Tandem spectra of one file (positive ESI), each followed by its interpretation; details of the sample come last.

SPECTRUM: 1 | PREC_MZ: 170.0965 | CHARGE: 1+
92.050 <15%> "C6H6N+ (loss of C6H6)"
93.058 <10%> "C6H7N+•"
153.070 <1%> "C12H9+ (loss of NH3)"
170.097 <100%> "C12H12N+ (precursor)"
ID: The ion is C12H12N+. Likely class: Benzene and substituted derivatives. Confidence 1.00. RT 12 s.

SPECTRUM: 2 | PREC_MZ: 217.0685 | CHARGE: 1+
61.012 <23%> "C2H5S+"
157.011 <83%>
217.068 <100%> "C13H13OS+ (precursor)"
ID: Formula only (level 4): ion C13H13OS+; adduct uncertain. RT 15 s.

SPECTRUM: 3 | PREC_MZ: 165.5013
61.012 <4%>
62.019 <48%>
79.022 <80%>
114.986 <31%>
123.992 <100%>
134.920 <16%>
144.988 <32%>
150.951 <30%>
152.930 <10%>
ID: Unassigned. RT 27 s.

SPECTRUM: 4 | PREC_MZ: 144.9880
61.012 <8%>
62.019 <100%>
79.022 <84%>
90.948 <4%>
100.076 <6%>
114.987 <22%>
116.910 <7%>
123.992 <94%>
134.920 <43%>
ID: Not annotated. RT 31 s.

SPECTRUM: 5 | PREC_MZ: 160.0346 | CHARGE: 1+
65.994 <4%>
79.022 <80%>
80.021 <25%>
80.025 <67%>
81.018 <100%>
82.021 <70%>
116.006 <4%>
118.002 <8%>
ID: Not annotated. RT 33 s.

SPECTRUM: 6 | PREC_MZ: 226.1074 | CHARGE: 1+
67.055 <3%> "C5H7+"
68.050 <7%> "C4H6N+"
72.045 <3%> "C3H6NO+"
80.050 <4%> "C5H6N+"
82.066 <7%> "C5H8N+"
93.071 <16%> "C7H9+"
95.050 <3%> "C6H7O+"
96.081 <15%> "C6H10N+"
108.081 <6%> "C7H10N+"
109.065 <8%> "C7H9O+"
110.060 <8%> "C6H8NO+"
110.097 <16%> "C7H12N+"
120.081 <27%> "C8H10N+"
121.065 <14%> "C8H9O+"
122.097 <11%> "C8H12N+"
123.044 <5%> "C7H7O2+"
124.076 <21%> "C7H10NO+"
125.083 <7%>
137.060 <8%> "C8H9O2+ (loss of C3H7NO2)"
138.091 <20%> "C8H12NO+ (loss of C3H4O3)"
148.076 <50%> "C9H10NO+ (loss of C2H6O3)"
149.059 <3%>
155.071 <10%> "C8H11O3+ (loss of C3H5NO)"
166.007 <7%>
166.086 <71%> "C9H12NO2+ (loss of C2H4O2)"
176.071 <3%> "C10H10NO2+ (loss of CH6O2)"
181.086 <12%> "C10H13O3+ (loss of CH3NO)"
226.107 <100%> "C11H16NO4+ (precursor)"
ID: The ion is C11H16NO4+. Confidence 0.99. RT 35 s.

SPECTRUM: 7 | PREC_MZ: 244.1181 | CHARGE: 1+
120.081 <8%> "C8H10N+"
121.065 <4%> "C8H9O+"
124.076 <6%> "C7H10NO+"
138.091 <5%> "C8H12NO+"
148.076 <16%> "C9H10NO+ (loss of C2H8O4)"
166.086 <19%> "C9H12NO2+ (loss of C2H6O3)"
181.086 <4%> "C10H13O3+ (loss of CH5NO2)"
183.969 <4%>
226.107 <100%> "C11H16NO4+ (loss of H2O)"
ID: Ion C11H18NO5+, likely [M+H]+ of C11H17NO5; structure open. Confidence 0.84. RT 35 s.

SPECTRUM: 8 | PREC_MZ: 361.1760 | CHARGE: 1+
122.097 <3%> "C8H12N+"
140.107 <29%> "C8H14NO+"
152.070 <2%> "C8H10NO2+"
154.122 <8%> "C9H16NO+"
158.060 <2%> "C10H8NO+"
160.076 <8%> "C10H10NO+"
166.086 <7%> "C9H12NO2+"
168.102 <2%> "C9H14NO2+"
180.102 <4%> "C10H14NO2+"
181.110 <3%> "C10H15NO2+•"
198.112 <11%> "C10H16NO3+"
199.120 <21%>
211.121 <2%>
281.165 <2%> "C18H21N2O+ (loss of CH4O4)"
284.153 <2%>
299.175 <3%> "C18H23N2O2+ (loss of CH2O3)"
325.154 <4%> "C19H21N2O3+ (loss of 2 H2O)"
326.162 <2%>
343.165 <10%> "C19H23N2O4+ (loss of H2O)"
344.173 <18%> "C19H24N2O4+•"
361.176 <100%> "C19H25N2O5+ (precursor)"
ID: Ion C19H25N2O5+, likely [M+H]+ of C19H24N2O5; structure open. Confidence 0.82. RT 47 s.
Possible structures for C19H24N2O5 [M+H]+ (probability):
O=C(CNc1cccc2cc3c(nc12)CCCC3)C(O)C(O)C(O)CO (in silico), p=0.08
O=C(CNc1c2c(nc3ccccc13)CCCC2)C(O)C(O)C(O)CO (in silico), p=0.05
other, p=0.87

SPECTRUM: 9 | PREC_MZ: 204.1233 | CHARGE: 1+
81.071 <39%> "C6H9+"
84.960 <68%>
95.086 <7%> "C7H11+"
99.081 <16%> "C6H11O+"
102.971 <10%>
109.065 <32%> "C7H9O+ (loss of C2H9NO3)"
123.081 <16%> "C8H11O+ (loss of CH7NO3)"
127.076 <22%> "C7H11O2+ (loss of C2H7NO2)"
141.091 <100%> "C8H13O2+ (loss of CH5NO2)"
151.075 <9%> "C9H11O2+ (loss of 2 H2O + NH3)"
162.974 <10%>
169.086 <69%> "C9H13O3+ (loss of H2O + NH3)"
180.984 <38%>
187.097 <39%> "C9H15O4+ (loss of NH3)"
198.994 <6%>
ID: Ion C9H18NO4+, likely [M+NH4]+ of C9H14O4; structure open. Confidence 0.95. RT 48 s.

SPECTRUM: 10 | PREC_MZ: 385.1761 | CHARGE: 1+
187.087 <3%> "C11H11N2O+"
203.081 <4%> "C11H11N2O2+"
231.077 <8%> "C12H11N2O3+"
297.159 <3%> "C18H21N2O2+ (loss of C3H4O3)"
307.144 <2%> "C19H19N2O2+ (loss of C2H6O3)"
325.155 <11%> "C19H21N2O3+ (loss of C2H4O2)"
339.171 <4%> "C20H23N2O3+ (loss of CH2O2)"
353.152 <2%> "C20H21N2O4+ (loss of CH4O)"
357.181 <27%> "C20H25N2O4+ (loss of CO)"
367.165 <3%> "C21H23N2O4+ (loss of H2O)"
385.176 <100%> "C21H25N2O5+ (precursor)"
ID: Ion C21H25N2O5+, likely [M+H]+ of C21H24N2O5; structure open. Confidence 0.83. RT 49 s.
Possible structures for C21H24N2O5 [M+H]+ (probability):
CCC1CC2CN3C(O)C(=O)c4c([nH]c5ccc(O)cc45)C(C(=O)OC)(C2)C13 (in silico), p=0.06
COC(=O)C1C2CC(=O)C34CCN(CC2C(C)O)C13N(C=O)c1ccccc14, p=0.04
other, p=0.90

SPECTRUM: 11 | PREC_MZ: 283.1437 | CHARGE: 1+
107.073 <3%>
108.081 <21%> "C7H10N+"
130.065 <9%> "C9H8N+"
146.060 <15%> "C9H8NO+"
148.039 <40%> "C8H6NO2+"
158.060 <6%> "C10H8NO+"
176.070 <33%> "C10H10NO2+"
283.144 <100%> "C17H19N2O2+ (precursor)"
ID: Ion C17H19N2O2+, likely [M+H]+ of C17H18N2O2; structure open. Confidence 0.79. RT 56 s.

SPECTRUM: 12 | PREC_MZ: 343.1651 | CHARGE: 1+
121.088 <2%>
158.060 <2%> "C10H8NO+"
160.076 <10%> "C10H10NO+"
187.087 <2%> "C11H11N2O+"
265.133 <5%> "C14H19NO4+•"
269.128 <4%>
279.149 <3%> "C18H19N2O+ (loss of CH2O2 + H2O)"
297.159 <30%> "C18H21N2O2+ (loss of CH2O2)"
325.154 <16%> "C19H21N2O3+ (loss of H2O)"
343.165 <100%> "C19H23N2O4+ (precursor)"
ID: Ion C19H23N2O4+, likely [M+H]+ of C19H22N2O4; structure open. Confidence 0.96. RT 56 s.
Possible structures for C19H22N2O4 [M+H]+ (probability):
CCC12CC(CC(=O)O1)C1C3(CC[N+]1([O-])C2)C(=O)Nc1ccccc13 (in silico), p=0.17
other, p=0.83

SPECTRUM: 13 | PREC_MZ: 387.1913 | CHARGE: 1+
93.070 <2%> "C7H9+"
119.086 <3%> "C9H11+"
122.097 <2%> "C8H12N+"
146.060 <3%> "C9H8NO+"
147.080 <4%> "C10H11O+"
154.985 <3%>
160.076 <12%> "C10H10NO+"
162.055 <3%> "C9H8NO2+"
174.055 <5%> "C10H8NO2+"
174.092 <2%> "C11H12NO+"
176.071 <3%> "C10H10NO2+"
187.087 <5%> "C11H11N2O+"
210.112 <2%> "C11H16NO3+"
226.144 <1%> "C12H20NO3+"
240.122 <3%> "C12H18NO4+"
248.901 <2%>
266.910 <2%>
267.149 <3%> "C17H19N2O+"
285.160 <5%> "C17H21N2O2+"
308.904 <2%>
308.973 <2%>
309.160 <9%> "C19H21N2O2+ (loss of C2H6O3)"
327.170 <2%> "C19H23N2O3+ (loss of C2H4O2)"
337.155 <3%> "C20H21N2O3+ (loss of CH6O2)"
351.171 <6%> "C21H23N2O3+ (loss of 2 H2O)"
369.181 <26%> "C21H25N2O4+ (loss of H2O)"
387.191 <100%> "C21H27N2O5+ (precursor)"
ID: Ion C21H27N2O5+, likely [M+H]+ of C21H26N2O5; structure open. Confidence 0.97. RT 56 s.

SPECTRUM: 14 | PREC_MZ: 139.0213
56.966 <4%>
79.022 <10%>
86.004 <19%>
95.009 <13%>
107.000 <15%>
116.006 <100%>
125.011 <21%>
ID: Unknown. RT 58 s.

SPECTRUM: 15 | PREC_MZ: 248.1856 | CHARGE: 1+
85.065 <51%> "C5H9O+"
95.086 <4%> "C7H11+"
100.076 <7%>
101.003 <4%>
107.086 <7%> "C8H11+"
109.065 <14%> "C7H9O+"
121.101 <12%> "C9H13+"
125.096 <5%> "C8H13O+"
131.085 <5%> "C10H11+"
139.111 <6%> "C9H15O+"
149.096 <14%> "C10H13O+ (loss of C2H13NO3)"
167.107 <100%> "C10H15O2+ (loss of C2H11NO2)"
185.117 <32%> "C10H17O3+ (loss of C2H9NO)"
185.965 <5%>
187.960 <5%>
248.187 <6%> "C12H26NO4+ (precursor)"
ID: The ion is C12H26NO4+. Confidence 0.99. RT 58 s.

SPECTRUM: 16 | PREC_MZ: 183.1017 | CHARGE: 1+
67.055 <5%> "C5H7+"
69.034 <6%> "C4H5O+"
71.050 <20%> "C4H7O+"
79.055 <5%> "C6H7+"
81.071 <15%> "C6H9+"
83.050 <5%> "C5H7O+"
93.070 <30%> "C7H9+ (loss of C3H6O3)"
95.050 <4%> "C6H7O+ (loss of C4H8O2)"
95.086 <28%> "C7H11+ (loss of C3H4O3)"
97.065 <39%> "C6H9O+ (loss of C4H6O2)"
99.045 <83%> "C5H7O2+ (loss of C5H8O)"
101.060 <5%> "C5H9O2+ (loss of C5H6O)"
109.102 <20%> "C8H13+ (loss of C2H2O3)"
113.060 <4%> "C6H9O2+ (loss of C4H6O)"
113.964 <8%>
119.086 <21%> "C9H11+ (loss of CH2O2 + H2O)"
123.081 <47%> "C8H11O+ (loss of C2H4O2)"
125.060 <100%> "C7H9O2+ (loss of C3H6O)"
127.076 <16%> "C7H11O2+ (loss of C3H4O)"
131.974 <4%>
137.096 <51%> "C9H13O+ (loss of CH2O2)"
141.091 <11%> "C8H13O2+ (loss of C2H2O)"
147.080 <19%> "C10H11O+ (loss of 2 H2O)"
155.107 <36%> "C9H15O2+ (loss of CO)"
165.091 <72%> "C10H13O2+ (loss of H2O)"
183.102 <53%> "C10H15O3+ (precursor)"
ID: The ion is C10H15O3+. Possibly formed in the source. Confidence 1.00. RT 62 s.

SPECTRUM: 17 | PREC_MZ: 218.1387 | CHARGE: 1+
86.097 <6%>
99.045 <39%> "C5H7O2+"
123.081 <8%> "C8H11O+ (loss of C2H9NO3)"
125.060 <5%> "C7H9O2+ (loss of C3H11NO2)"
127.075 <8%> "C7H11O2+ (loss of C3H9NO2)"
137.096 <8%> "C9H13O+ (loss of CH7NO3)"
141.091 <6%> "C8H13O2+ (loss of C2H7NO2)"
155.107 <15%> "C9H15O2+ (loss of CH5NO2)"
165.091 <23%> "C10H13O2+ (loss of 2 H2O + NH3)"
183.102 <100%> "C10H15O3+ (loss of H2O + NH3)"
ID: The ion is C10H20NO4+. Confidence 1.00. RT 65 s.

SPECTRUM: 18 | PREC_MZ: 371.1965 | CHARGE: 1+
93.070 <1%> "C7H9+"
144.081 <3%> "C10H10N+"
148.076 <2%> "C9H10NO+"
150.092 <2%> "C9H12NO+"
160.076 <7%> "C10H10NO+"
163.076 <5%> "C10H11O2+"
174.091 <1%> "C11H12NO+"
184.075 <2%> "C12H10NO+"
212.071 <3%> "C13H10NO2+"
232.929 <4%>
250.939 <3%>
264.138 <3%> "C18H18NO+"
266.155 <3%> "C18H20NO+"
268.097 <1%> "C16H14NO3+"
276.139 <1%> "C19H18NO+ (loss of C2H9NO3)"
282.148 <2%>
292.133 <2%> "C19H18NO2+ (loss of C2H9NO2)"
293.165 <3%> "C19H21N2O+ (loss of C2H6O3)"
294.148 <7%> "C19H20NO2+ (loss of C2H7NO2)"
295.181 <4%> "C19H23N2O+ (loss of C2H4O3)"
311.176 <16%> "C19H23N2O2+ (loss of C2H4O2)"
324.159 <18%> "C20H22NO3+ (loss of CH5NO)"
336.159 <2%> "C21H22NO3+ (loss of H2O + NH3)"
339.170 <7%> "C20H23N2O3+ (loss of CH4O)"
342.170 <7%> "C20H24NO4+ (loss of CH3N)"
353.186 <24%> "C21H25N2O3+ (loss of H2O)"
354.170 <24%> "C21H24NO4+ (loss of NH3)"
371.197 <100%> "C21H27N2O4+ (precursor)"
ID: Ion C21H27N2O4+, likely [M+H]+ of C21H26N2O4; structure open. Confidence 0.96. RT 65 s.

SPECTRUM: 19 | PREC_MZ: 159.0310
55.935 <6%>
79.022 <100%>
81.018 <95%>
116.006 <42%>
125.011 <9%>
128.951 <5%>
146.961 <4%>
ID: Unknown. RT 66 s.

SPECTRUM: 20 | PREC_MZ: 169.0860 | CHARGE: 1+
81.071 <8%> "C6H9+ (loss of C3H4O3)"
107.086 <7%> "C8H11+ (loss of CH2O3)"
109.065 <100%> "C7H9O+ (loss of C2H4O2)"
111.044 <60%> "C6H7O2+ (loss of C3H6O)"
123.081 <27%> "C8H11O+ (loss of CH2O2)"
151.075 <30%> "C9H11O2+ (loss of H2O)"
169.087 <4%> "C9H13O3+ (precursor)"
ID: The ion is C9H13O3+. Confidence 1.00. RT 68 s.
Possible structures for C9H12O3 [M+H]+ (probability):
3-methyl-2-(3-oxobutyl)-2H-furan-5-one, CC(=O)CCC1OC(=O)C=C1C, p=0.18
Epoxyoxophorone, CC1(C)CC(=O)C2OC2(C)C1=O, p=0.04
2-(3-oxobutyl)cyclopentane-1,3-dione, CC(=O)CCC1C(=O)CCC1=O, p=0.03
CC(=O)CCC1=C(C)COC1=O (in silico), p=0.03
other, p=0.72

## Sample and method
Sample origin: Tabernaemontana bovina
Instrument: Q Exactive
Study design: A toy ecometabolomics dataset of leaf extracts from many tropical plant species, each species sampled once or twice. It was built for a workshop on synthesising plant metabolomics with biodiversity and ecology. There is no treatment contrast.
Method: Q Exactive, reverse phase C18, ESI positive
Material: leaves
Extract: ethyl acetate (100%)
Title: sdiv ecometabolomics toydataset
